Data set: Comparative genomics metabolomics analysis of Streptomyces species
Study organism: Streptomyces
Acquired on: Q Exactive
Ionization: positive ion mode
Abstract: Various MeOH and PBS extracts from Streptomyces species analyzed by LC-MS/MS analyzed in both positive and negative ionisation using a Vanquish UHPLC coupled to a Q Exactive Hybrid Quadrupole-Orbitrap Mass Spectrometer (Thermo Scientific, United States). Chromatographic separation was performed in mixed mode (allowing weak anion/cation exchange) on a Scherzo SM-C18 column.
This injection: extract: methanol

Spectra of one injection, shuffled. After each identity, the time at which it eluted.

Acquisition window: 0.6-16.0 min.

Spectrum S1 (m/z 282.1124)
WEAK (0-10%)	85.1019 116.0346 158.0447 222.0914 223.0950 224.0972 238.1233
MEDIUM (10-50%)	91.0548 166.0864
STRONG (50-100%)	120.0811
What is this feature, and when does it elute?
Composition C17H16NO3+; not identified further. Estimated probability 0.93. RT = 656 s.
Assigned peaks: m/z 91.0548 C7H7+ (loss of C10H9NO3); m/z 120.0811 C8H10N+ (loss of C9H6O3); m/z 166.0864 C9H12NO2+ (loss of C8H4O); m/z 238.1233 C16H16NO+ (loss of CO2)

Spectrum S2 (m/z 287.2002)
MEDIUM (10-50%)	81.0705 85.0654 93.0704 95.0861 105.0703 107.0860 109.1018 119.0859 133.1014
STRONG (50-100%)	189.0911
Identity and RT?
Composition C19H27O2+; not identified further. Estimated probability 0.98. RT = 714 s.
Assigned peaks: m/z 81.0705 C6H9+; m/z 85.0654 C5H9O+; m/z 93.0704 C7H9+ (loss of C12H18O2); m/z 95.0861 C7H11+ (loss of C12H16O2); m/z 105.0703 C8H9+ (loss of C11H18O2); m/z 107.0860 C8H11+ (loss of C11H16O2); m/z 109.1018 C8H13+ (loss of C11H14O2); m/z 119.0859 C9H11+ (loss of C10H16O2); m/z 133.1014 C10H13+ (loss of C9H14O2); m/z 189.0911 C12H13O2+ (loss of C7H14)

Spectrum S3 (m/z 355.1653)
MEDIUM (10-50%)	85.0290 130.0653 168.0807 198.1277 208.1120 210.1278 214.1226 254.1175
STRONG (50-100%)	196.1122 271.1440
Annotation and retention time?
Ion C20H23N2O4+, likely [M+H]+ of C20H22N2O4; structure open. Estimated probability 0.96. RT = 682 s.
Assigned peaks: m/z 85.0290 C4H5O2+; m/z 130.0653 C9H8N+; m/z 168.0807 C12H10N+ (loss of C8H13NO4); m/z 196.1122 C14H14N+ (loss of C6H9NO4); m/z 198.1277 C14H16N+ (loss of C6H7NO4); m/z 208.1120 C15H14N+ (loss of C5H9NO4); m/z 210.1278 C15H16N+ (loss of C5H7NO4); m/z 214.1226 C14H16NO+ (loss of C6H7NO3); m/z 254.1175 C16H16NO2+ (loss of C4H7NO2); m/z 271.1440 C16H19N2O2+ (loss of C4H4O2)

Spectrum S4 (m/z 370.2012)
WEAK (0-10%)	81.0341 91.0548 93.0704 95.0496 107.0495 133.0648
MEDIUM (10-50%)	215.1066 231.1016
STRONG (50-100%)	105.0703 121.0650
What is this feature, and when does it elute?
Composition C22H28NO4+; not identified further. Estimated probability 0.96. RT = 698 s.
Assigned peaks: m/z 81.0341 C5H5O+; m/z 93.0704 C7H9+; m/z 95.0496 C6H7O+; m/z 105.0703 C8H9+; m/z 107.0495 C7H7O+; m/z 121.0650 C8H9O+; m/z 133.0648 C9H9O+; m/z 215.1066 C14H15O2+ (loss of C8H13NO2); m/z 231.1016 C14H15O3+ (loss of C8H13NO)

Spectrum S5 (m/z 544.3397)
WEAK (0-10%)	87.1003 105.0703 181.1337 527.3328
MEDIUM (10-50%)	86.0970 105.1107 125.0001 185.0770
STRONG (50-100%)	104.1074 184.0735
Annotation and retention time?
Fragments are those of a lysophosphatidylcholine. Mass fits LPC 20:4, C28H50NO7P, as [M+H]+. The chain is known only by its carbons and double bonds. RT = 728 s.
Assigned peaks: m/z 86.0970 C5H12N+; m/z 104.1074 C5H14NO+; m/z 105.0703 C8H9+; m/z 125.0001 C2H6O4P+; m/z 184.0735 C5H15NO4P+

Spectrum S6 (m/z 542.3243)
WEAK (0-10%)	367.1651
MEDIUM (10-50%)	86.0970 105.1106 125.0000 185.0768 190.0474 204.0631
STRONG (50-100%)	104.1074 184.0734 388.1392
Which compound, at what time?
lysophosphatidylcholine; LPC 20:5; C28H48NO7P; [M+H]+. RT = 692 s.
Assigned peaks: m/z 86.0970 C5H12N+; m/z 104.1074 C5H14NO+; m/z 125.0000 C2H6O4P+; m/z 184.0734 C5H15NO4P+; m/z 190.0474 C3H13NO6P+; m/z 204.0631 C4H15NO6P+

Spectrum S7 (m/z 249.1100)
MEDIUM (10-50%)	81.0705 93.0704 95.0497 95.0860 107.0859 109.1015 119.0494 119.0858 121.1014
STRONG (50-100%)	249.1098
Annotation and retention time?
Ion C12H18NaO4+, likely [M+Na]+ of C12H18O4; structure open. Estimated probability 0.97. RT = 676 s.
Assigned peaks: m/z 81.0705 C6H9+ (loss of C6H9NaO4); m/z 93.0704 C7H9+ (loss of C5H9NaO4); m/z 95.0497 C6H7O+ (loss of C6H11NaO3); m/z 95.0860 C7H11+ (loss of C5H7NaO4); m/z 107.0859 C8H11+ (loss of C4H7NaO4); m/z 109.1015 C8H13+ (loss of C4H5NaO4); m/z 119.0494 C8H7O+ (loss of C4H11NaO3); m/z 119.0858 C9H11+ (loss of C3H7NaO4); m/z 121.1014 C9H13+ (loss of C3H5NaO4); m/z 249.1098 precursor

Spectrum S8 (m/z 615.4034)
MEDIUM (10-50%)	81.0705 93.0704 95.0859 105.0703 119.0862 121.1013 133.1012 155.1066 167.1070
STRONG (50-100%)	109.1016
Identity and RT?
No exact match. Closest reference: Fucoxanthin, CC(=O)OC1CC(C)(C)C(=C=CC(C)=CC=CC(C)=CC=CC=C(C)C=CC=C(C)C(=O)CC23OC2(C)CC(O)CC3(C)C)C(C)(O)C1 ([M+H]+ 659.4306), shifted by -44.0262 (-C2H4O). 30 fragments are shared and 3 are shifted. So [M+H]+ of C40H54O5. The formula is firmer than the structure. RT = 722 s.
Assigned peaks: m/z 81.0705 C6H9+; m/z 93.0704 C7H9+; m/z 95.0859 C7H11+; m/z 105.0703 C8H9+; m/z 109.1016 C8H13+; m/z 119.0862 C9H11+; m/z 121.1013 C9H13+; m/z 133.1012 C10H13+

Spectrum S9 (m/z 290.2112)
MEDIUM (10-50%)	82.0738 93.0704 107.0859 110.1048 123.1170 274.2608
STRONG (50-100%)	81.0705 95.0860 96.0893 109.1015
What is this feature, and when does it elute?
Composition C18H28NO2+; not identified further. Estimated probability 0.98. RT = 682 s.
Assigned peaks: m/z 81.0705 C6H9+; m/z 93.0704 C7H9+ (loss of C11H19NO2); m/z 95.0860 C7H11+ (loss of C11H17NO2); m/z 107.0859 C8H11+ (loss of C10H17NO2); m/z 109.1015 C8H13+ (loss of C10H15NO2); m/z 123.1170 C9H15+ (loss of C9H13NO2)

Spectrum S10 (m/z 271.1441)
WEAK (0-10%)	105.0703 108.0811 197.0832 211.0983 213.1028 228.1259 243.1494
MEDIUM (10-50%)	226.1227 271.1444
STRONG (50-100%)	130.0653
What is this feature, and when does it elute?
Ion C16H19N2O2+, likely [M+H]+ of C16H18N2O2; structure open. Estimated probability 0.84. RT = 675 s.
Assigned peaks: m/z 105.0703 C8H9+ (loss of C8H10N2O2); m/z 130.0653 C9H8N+ (loss of C7H11NO2); m/z 226.1227 C15H16NO+ (loss of CH3NO); m/z 243.1494 C15H19N2O+ (loss of CO); m/z 271.1444 precursor

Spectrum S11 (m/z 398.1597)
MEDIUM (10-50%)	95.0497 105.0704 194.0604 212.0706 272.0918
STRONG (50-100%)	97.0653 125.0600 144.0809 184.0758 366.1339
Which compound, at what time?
C22H24NO6+ fits the precursor and fragments; [M+H]+ of C22H23NO6. Structure not assigned. RT = 649 s.
Assigned peaks: m/z 95.0497 C6H7O+; m/z 97.0653 C6H9O+; m/z 105.0704 C8H9+; m/z 125.0600 C7H9O2+; m/z 144.0809 C10H10N+; m/z 184.0758 C12H10NO+; m/z 194.0604 C13H8NO+; m/z 212.0706 C13H10NO2+ (loss of C9H14O4); m/z 272.0918 C15H14NO4+ (loss of C7H10O2); m/z 366.1339 C21H20NO5+ (loss of CH4O)

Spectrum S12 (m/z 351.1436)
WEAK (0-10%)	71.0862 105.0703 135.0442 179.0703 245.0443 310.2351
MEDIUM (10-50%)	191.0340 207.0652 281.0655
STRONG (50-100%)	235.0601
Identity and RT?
Ion C18H23O7+, likely [M+H]+ of C18H22O7; structure open. Class: Isocoumarins and derivatives. Estimated probability 1.00. RT = 688 s.
Assigned peaks: m/z 71.0862 C5H11+; m/z 179.0703 C10H11O3+ (loss of C8H12O4); m/z 191.0340 C10H7O4+ (loss of C8H16O3); m/z 207.0652 C11H11O4+ (loss of C7H12O3); m/z 235.0601 C12H11O5+ (loss of C6H12O2); m/z 281.0655 C13H13O7+ (loss of C5H10)

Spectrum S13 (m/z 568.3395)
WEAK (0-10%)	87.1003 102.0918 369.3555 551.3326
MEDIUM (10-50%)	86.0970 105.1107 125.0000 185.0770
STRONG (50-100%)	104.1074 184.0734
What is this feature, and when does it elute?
Level 3: LPC 22:6 | C30H50NO7P | [M+H]+. Double-bond position and branching are not determined. RT = 723 s.
Assigned peaks: m/z 86.0970 C5H12N+; m/z 102.0918 C5H12NO+; m/z 104.1074 C5H14NO+; m/z 125.0000 C2H6O4P+; m/z 184.0734 C5H15NO4P+

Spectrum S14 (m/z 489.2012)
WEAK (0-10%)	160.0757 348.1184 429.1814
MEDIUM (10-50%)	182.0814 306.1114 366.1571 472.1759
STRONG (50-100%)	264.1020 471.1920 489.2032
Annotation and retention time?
Composition C28H29N2O6+; not identified further. Estimated probability 1.00. RT = 715 s.
Assigned peaks: m/z 160.0757 C10H10NO+; m/z 182.0814 C9H12NO3+; m/z 264.1020 C17H14NO2+; m/z 306.1114 C16H18O6+•; m/z 429.1814 C26H25N2O4+ (loss of C2H4O2); m/z 471.1920 C28H27N2O5+ (loss of H2O); m/z 472.1759 C28H26NO6+ (loss of NH3); m/z 489.2032 precursor

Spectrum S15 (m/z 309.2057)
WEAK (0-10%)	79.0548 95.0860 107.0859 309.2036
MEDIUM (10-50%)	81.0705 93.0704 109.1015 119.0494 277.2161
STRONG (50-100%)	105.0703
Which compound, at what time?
Composition C18H29O4+; not identified further. Estimated probability 1.00. RT = 686 s.
Assigned peaks: m/z 79.0548 C6H7+; m/z 81.0705 C6H9+; m/z 93.0704 C7H9+; m/z 95.0860 C7H11+; m/z 105.0703 C8H9+; m/z 107.0859 C8H11+; m/z 109.1015 C8H13+; m/z 119.0494 C8H7O+ (loss of C10H22O3); m/z 309.2036 precursor

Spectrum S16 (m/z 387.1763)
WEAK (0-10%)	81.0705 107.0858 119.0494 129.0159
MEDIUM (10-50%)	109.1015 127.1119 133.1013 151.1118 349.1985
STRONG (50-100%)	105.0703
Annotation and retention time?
Best formula C17H26N2O8 as [M+H]+; not identified further. RT = 680 s.
Assigned peaks: m/z 81.0705 C6H9+; m/z 105.0703 C8H9+; m/z 107.0858 C8H11+; m/z 109.1015 C8H13+; m/z 119.0494 C8H7O+; m/z 127.1119 C8H15O+; m/z 133.1013 C10H13+; m/z 151.1118 C10H15O+

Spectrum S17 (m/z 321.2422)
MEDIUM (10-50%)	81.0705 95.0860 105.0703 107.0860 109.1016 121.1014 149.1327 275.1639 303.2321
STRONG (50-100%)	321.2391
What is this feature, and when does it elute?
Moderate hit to 6-Oxocativic acid, CC1=CC(=O)C2C(C)(C)CCCC2(C)C1CCC(C)CC(=O)O; C20H32O3 as [M+H]+. The formula is firmer than the structure. Ambiguous: CC1=C(CCC(C)CC(=O)O)C2(C)CCCC(C)(C)C2C(=O)C1 fits too. Compound class: Lipids and lipid-like molecules > Prenol lipids. RT = 721 s.
Assigned peaks: m/z 81.0705 C6H9+; m/z 95.0860 C7H11+; m/z 105.0703 C8H9+; m/z 107.0860 C8H11+; m/z 109.1016 C8H13+; m/z 121.1014 C9H13+; m/z 149.1327 C11H17+ (loss of C9H16O3); m/z 303.2321 C20H31O2+ (loss of H2O)

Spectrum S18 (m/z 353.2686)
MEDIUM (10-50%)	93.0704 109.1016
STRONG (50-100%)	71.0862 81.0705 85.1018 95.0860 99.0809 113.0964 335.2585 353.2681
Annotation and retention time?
Composition C21H37O4+; not identified further. Estimated probability 1.00. RT = 667 s.
Assigned peaks: m/z 71.0862 C5H11+; m/z 81.0705 C6H9+; m/z 85.1018 C6H13+; m/z 93.0704 C7H9+; m/z 95.0860 C7H11+; m/z 99.0809 C6H11O+; m/z 109.1016 C8H13+; m/z 113.0964 C7H13O+; m/z 335.2585 C21H35O3+ (loss of H2O); m/z 353.2681 precursor
